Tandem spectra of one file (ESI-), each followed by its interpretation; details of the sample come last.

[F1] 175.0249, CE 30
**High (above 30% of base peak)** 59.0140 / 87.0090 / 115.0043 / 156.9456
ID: Main product ions: 115.0043 C4H3O4-, 59.0140 C2H3O2-. The ion is C6H7O6-. Estimated probability 0.90. RT 2.3 min.

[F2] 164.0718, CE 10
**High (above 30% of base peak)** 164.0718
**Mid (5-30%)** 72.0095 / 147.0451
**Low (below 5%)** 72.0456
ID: C9H11NO2, seen as [M-H]-; assigned to Phenylalanine, NC(Cc1ccccc1)C(=O)O. Likely class: Carboxylic acids and derivatives. Estimated probability 0.94. RT 2.3 min.
Candidates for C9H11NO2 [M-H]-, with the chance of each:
  Phenylalanine, NC(Cc1ccccc1)C(=O)O 0.94
  not listed 0.06

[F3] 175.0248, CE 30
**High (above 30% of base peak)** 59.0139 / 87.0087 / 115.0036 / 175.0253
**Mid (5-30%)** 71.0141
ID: Peaks explained: 115.0036 C4H3O4-, 59.0139 C2H3O2-. The ion is C6H7O6-. Likely class: Dihydrofurans. Estimated probability 1.00. RT 2.4 min.

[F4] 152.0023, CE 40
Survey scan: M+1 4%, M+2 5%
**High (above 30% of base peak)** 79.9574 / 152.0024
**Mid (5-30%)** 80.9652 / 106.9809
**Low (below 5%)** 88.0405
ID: The ion is C3H6NO4S-. Likely class: Organic sulfonic acids and derivatives. Estimated probability 1.00. RT 2.4 min.

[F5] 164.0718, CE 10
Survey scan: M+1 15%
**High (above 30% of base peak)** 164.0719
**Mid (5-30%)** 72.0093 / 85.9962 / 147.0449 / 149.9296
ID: Likely formula C9H11NO2 ([M-H]-, ion C9H10NO2-). Estimated probability 0.98. RT 2.5 min.
Candidates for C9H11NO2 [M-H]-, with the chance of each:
  Phenylalanine, NC(Cc1ccccc1)C(=O)O 0.48
  not listed 0.52

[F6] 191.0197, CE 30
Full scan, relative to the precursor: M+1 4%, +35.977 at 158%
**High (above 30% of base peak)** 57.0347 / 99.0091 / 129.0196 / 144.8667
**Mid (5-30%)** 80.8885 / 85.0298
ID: Main product ions: 129.0196 C5H5O4-, 57.0347 C3H5O-. Likely formula C6H8O7 ([M-H]-, ion C6H7O7-). Estimated probability 0.98. RT 2.5 min.
Candidates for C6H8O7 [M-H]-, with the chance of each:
  Citric acid, O=C(O)CC(O)(CC(=O)O)C(=O)O 0.22
  Isocitric acid, O=C(O)CC(C(=O)O)C(O)C(=O)O 0.11
  Glucaro-1,4-lactone, O=C1OC(C(O)C(=O)O)C(O)C1O 0.08
  not listed 0.59

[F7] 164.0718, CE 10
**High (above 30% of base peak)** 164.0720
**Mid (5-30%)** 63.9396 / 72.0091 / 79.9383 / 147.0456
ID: Likely formula C9H11NO2 ([M-H]-, ion C9H10NO2-). Estimated probability 0.98. RT 2.6 min.
Candidates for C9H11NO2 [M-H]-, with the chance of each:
  Phenylalanine, NC(Cc1ccccc1)C(=O)O 0.48
  not listed 0.52

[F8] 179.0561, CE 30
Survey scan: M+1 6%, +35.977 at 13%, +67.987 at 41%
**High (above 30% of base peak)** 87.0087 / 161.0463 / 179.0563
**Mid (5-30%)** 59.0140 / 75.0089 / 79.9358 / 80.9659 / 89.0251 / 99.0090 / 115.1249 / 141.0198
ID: Fragments: 161.0463 C6H9O5-, 87.0087 C3H3O3-, 75.0089 C2H3O3-, 59.0140 C2H3O2-. The ion is C6H11O6-. Estimated probability 1.00. RT 2.7 min.

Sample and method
Mass spectrometer: Thermo Orbitrap Exploris 120
Sample: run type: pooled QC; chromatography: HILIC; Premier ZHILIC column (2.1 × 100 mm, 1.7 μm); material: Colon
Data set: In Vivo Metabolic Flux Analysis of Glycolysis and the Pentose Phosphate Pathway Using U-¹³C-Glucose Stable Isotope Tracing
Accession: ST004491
